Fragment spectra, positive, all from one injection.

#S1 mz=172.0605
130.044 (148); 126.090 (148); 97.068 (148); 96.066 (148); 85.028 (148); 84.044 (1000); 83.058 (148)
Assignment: Composition C7H10NO4+; not identified further. Class: Carboxylic acids and derivatives. Confidence 1.00. Eluted at 396 s.
Chance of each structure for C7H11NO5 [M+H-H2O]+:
- N-acetyl-dl-glutamic acid, CC(=O)NC(CCC(=O)O)C(=O)O: 30%
- other: 70%
Peak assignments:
- m/z 85.028 C4H5O2+
- m/z 84.044 C4H6NO+

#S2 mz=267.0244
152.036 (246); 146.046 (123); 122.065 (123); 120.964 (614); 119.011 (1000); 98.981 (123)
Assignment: Composition C6H13NaO8P+; not identified further. This ion alone may not settle the call. Confidence 0.94. Eluted at 430 s.

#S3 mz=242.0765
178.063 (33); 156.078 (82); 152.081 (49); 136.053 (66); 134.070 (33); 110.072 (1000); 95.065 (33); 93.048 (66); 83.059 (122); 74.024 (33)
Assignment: Likely formula C9H11N3O5 ([M+H]+, ion C9H12N3O5+). Class: Carboxylic acids and derivatives. Confidence 0.96. Eluted at 402 s.
Chance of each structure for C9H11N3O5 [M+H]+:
- O=C(O)CC(=O)NC(Cc1cnc[nH]1)C(=O)O (in silico): 22%
- other: 78%
Peak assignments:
- m/z 152.081 C7H10N3O+
- m/z 110.072 C5H8N3+
- m/z 83.059 C4H7N2+

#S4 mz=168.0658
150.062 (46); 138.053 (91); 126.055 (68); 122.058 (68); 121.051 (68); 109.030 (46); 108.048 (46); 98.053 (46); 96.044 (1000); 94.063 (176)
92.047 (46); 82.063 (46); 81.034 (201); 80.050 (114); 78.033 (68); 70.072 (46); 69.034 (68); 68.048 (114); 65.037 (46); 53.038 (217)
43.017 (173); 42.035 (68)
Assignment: Composition C8H10NO3+; not identified further. Confidence 0.99. Eluted at 441 s.
Peak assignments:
- m/z 126.055 C6H8NO2+
- m/z 96.044 C5H6NO+
- m/z 81.034 C5H5O+
- m/z 80.050 C5H6N+
- m/z 78.033 C5H4N+
- m/z 69.034 C4H5O+
- m/z 53.038 C4H5+
- m/z 43.017 C2H3O+

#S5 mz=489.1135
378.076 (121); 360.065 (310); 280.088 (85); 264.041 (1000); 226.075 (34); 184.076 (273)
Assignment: [M+H]+ of Citicoline (C14H26N4O11P2); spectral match. C[N+](C)(C)CCOP(=O)([O-])OP(=O)(O)OCC1OC(n2ccc(N)nc2=O)C(O)C1O. Eluted at 445 s.

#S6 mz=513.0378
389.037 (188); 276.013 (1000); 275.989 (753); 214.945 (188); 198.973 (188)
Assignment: No confident match or formula. Eluted at 390 s.

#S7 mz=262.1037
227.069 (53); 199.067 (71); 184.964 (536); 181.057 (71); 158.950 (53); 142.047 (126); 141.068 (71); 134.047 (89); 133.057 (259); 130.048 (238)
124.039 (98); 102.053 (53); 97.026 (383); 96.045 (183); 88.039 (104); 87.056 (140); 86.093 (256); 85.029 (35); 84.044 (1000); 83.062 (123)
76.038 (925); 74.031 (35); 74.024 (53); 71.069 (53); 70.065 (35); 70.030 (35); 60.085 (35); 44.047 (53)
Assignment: Likely formula C9H15N3O6 ([M+H]+, ion C9H16N3O6+). Class: Carboxylic acids and derivatives. Confidence 0.95. Eluted at 438 s.
Chance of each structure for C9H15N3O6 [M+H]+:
- NC(CCC(=O)NCC(=O)NCC(=O)O)C(=O)O: 19%
- other: 81%
Peak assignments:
- m/z 124.039 C6H6NO2+
- m/z 96.045 C5H6NO+
- m/z 88.039 C3H6NO2+
- m/z 87.056 C3H7N2O+
- m/z 84.044 C4H6NO+
- m/z 76.038 C2H6NO2+
- m/z 74.024 C2H4NO2+

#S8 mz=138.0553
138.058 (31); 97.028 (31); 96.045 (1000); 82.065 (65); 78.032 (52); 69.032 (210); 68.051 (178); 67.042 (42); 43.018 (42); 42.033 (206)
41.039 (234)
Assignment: Composition C7H8NO2+; not identified further. Confidence 1.00. Eluted at 441 s.
Peak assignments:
- m/z 96.045 C5H6NO+
- m/z 82.065 C5H8N+
- m/z 69.032 C4H5O+
- m/z 43.018 C2H3O+
- m/z 42.033 C2H4N+
- m/z 41.039 C3H5+

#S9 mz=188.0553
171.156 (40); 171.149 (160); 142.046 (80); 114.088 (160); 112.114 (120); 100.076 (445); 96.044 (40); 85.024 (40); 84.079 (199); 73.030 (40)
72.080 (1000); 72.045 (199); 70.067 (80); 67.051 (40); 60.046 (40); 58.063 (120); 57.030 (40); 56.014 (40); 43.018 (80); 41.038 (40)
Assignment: Composition C7H10NO5+; not identified further. Confidence 0.97. Eluted at 426 s.
Peak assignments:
- m/z 100.076 C5H10NO+
- m/z 72.080 C4H10N+
- m/z 72.045 C3H6NO+
- m/z 43.018 C2H3O+

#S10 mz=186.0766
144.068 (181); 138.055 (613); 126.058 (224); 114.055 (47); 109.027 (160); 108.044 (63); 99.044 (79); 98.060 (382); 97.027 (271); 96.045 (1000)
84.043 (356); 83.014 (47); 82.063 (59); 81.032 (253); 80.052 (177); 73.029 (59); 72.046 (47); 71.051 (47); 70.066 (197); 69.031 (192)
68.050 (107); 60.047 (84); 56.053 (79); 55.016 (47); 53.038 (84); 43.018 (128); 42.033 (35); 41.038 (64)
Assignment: Composition C8H12NO4+; not identified further. Confidence 1.00. Eluted at 441 s.
Peak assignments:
- m/z 138.055 C7H8NO2+
- m/z 114.055 C5H8NO2+
- m/z 109.027 C6H5O2+
- m/z 108.044 C6H6NO+
- m/z 99.044 C5H7O2+
- m/z 98.060 C5H8NO+
- m/z 97.027 C5H5O2+
- m/z 96.045 C5H6NO+
- m/z 84.043 C4H6NO+
- m/z 73.029 C3H5O2+
- m/z 70.066 C4H8N+
- m/z 68.050 C4H6N+
- m/z 53.038 C4H5+
- m/z 43.018 C2H3O+
- m/z 41.038 C3H5+

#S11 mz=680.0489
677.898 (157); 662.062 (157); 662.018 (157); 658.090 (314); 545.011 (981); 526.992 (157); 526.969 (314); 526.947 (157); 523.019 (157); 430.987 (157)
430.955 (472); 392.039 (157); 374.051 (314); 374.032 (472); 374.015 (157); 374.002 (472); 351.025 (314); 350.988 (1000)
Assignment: No confident match or formula. Eluted at 390 s.

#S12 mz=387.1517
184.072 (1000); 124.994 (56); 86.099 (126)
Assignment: Composition C13H28N2O9P+; not identified further. Confidence 0.98. Eluted at 405 s.
Chance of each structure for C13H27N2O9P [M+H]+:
- CC(=O)NC1C(OP(=O)([O-])OCC[N+](C)(C)C)OC(CO)C(O)C1O (in silico): 11%
- other: 89%
Peak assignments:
- m/z 184.072 C5H15NO4P+

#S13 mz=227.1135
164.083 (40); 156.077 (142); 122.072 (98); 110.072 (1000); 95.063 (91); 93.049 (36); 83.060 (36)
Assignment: Putatively Carnosine (C9H14N4O3, [M+H]+): NCCC(O)=NC(Cc1cnc[nH]1)C(=O)O Regioisomers cannot be ruled out by MS2. Eluted at 415 s.
Peak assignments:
- m/z 122.072 C6H8N3+
- m/z 110.072 C5H8N3+ histidine immonium
- m/z 83.060 C4H7N2+ (piece *Cc1cnc[nH]1)

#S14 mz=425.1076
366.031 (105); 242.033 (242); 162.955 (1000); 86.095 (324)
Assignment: Composition C13H27KN2O9P+; not identified further. This ion alone may not settle the call. Confidence 0.95. Eluted at 405 s.
Peak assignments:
- m/z 242.033 C8H14KNO3P+

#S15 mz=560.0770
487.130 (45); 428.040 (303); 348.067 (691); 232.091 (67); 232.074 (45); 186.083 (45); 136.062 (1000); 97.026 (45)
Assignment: Adenosine 5'-diphosphoribose, Nc1ncnc2c1ncn2C1OC(COP(=O)(O)OP(=O)(O)OCC(O)C(O)C(O)C=O)C(O)C1O or a close isomer (C15H23N5O14P2, [M+H]+). Class: Purine nucleotides. Confidence 0.98. Eluted at 431 s.
Chance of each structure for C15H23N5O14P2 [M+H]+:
- Adenosine 5'-diphosphoribose, Nc1ncnc2c1ncn2C1OC(COP(=O)(O)OP(=O)(O)OCC2OC(O)C(O)C2O)C(O)C1O: 13%
- other: 87%
Peak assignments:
- m/z 232.091 C8H14N3O5+

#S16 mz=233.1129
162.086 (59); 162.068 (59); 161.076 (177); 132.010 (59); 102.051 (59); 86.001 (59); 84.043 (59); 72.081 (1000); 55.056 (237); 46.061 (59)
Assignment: Likely formula C9H16N2O5 ([M+H]+, ion C9H17N2O5+). Class: Carboxylic acids and derivatives. Confidence 0.95. Eluted at 412 s.
Chance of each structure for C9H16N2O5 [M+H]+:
- H-val-asp-oh, CC(C)C(N)C(=O)NC(CC(=O)O)C(=O)O: 44%
- other: 56%
Peak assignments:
- m/z 84.043 C4H6NO+
- m/z 72.081 C4H10N+

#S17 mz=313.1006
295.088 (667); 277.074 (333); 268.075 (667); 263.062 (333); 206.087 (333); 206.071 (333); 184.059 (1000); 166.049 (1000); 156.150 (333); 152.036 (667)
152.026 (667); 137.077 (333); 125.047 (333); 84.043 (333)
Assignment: Likely formula C11H18N2O7 ([M+Na]+, ion C11H18N2NaO7+). Class: Carboxylic acids and derivatives. This ion alone may not settle the call. Confidence 0.90. Eluted at 378 s.
Peak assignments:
- m/z 295.088 C11H16N2NaO6+
- m/z 166.049 C8H8NO3+

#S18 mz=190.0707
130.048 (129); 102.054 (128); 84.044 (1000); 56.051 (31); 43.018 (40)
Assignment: Likely formula C7H11NO5 ([M+H]+, ion C7H12NO5+). Confidence 0.98. Eluted at 394 s.
Chance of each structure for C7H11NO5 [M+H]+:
- N-acetyl-dl-glutamic acid, CC(=O)NC(CCC(=O)O)C(=O)O: 48%
- other: 52%
Peak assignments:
- m/z 102.054 C4H8NO2+
- m/z 84.044 C4H6NO+

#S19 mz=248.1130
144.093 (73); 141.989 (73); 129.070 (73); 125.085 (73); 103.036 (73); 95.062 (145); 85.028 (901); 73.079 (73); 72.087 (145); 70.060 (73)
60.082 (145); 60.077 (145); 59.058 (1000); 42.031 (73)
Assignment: Level 3: CAR 3:1;O2 | C10H17NO6 | [M+H]+. Eluted at 396 s.
Peak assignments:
- m/z 85.028 C4H5O2+
- m/z 60.082 C3H10N+

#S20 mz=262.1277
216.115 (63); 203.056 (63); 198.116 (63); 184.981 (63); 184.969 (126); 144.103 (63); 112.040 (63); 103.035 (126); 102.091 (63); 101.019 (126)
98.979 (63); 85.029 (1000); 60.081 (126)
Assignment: CAR 4:1;O2, C11H19NO6, [M+H]+; acylcarnitine by its class-specific fragments. Eluted at 406 s.
Peak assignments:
- m/z 203.056 C8H11O6+
- m/z 112.040 C5H6NO2+
- m/z 102.091 C5H12NO+
- m/z 85.029 C4H5O2+
- m/z 60.081 C3H10N+

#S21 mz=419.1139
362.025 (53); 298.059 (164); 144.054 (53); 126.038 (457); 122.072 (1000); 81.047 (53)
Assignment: C20H18F3N4OS+ fits the precursor and fragments; [M+H]+ of C20H17F3N4OS. Structure not assigned. Eluted at 401 s.
Peak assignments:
- m/z 144.054 C8H6N3+

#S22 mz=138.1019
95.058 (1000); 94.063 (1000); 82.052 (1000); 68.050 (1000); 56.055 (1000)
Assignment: Unassigned. Eluted at 394 s.

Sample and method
Species: Homo sapiens
Mass spectrometer: ABI Sciex 6600 TripleTOF
Material: Cultured cells
Strain: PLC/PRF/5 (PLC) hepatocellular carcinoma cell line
Genotype: circLARP2 knockout
Sample: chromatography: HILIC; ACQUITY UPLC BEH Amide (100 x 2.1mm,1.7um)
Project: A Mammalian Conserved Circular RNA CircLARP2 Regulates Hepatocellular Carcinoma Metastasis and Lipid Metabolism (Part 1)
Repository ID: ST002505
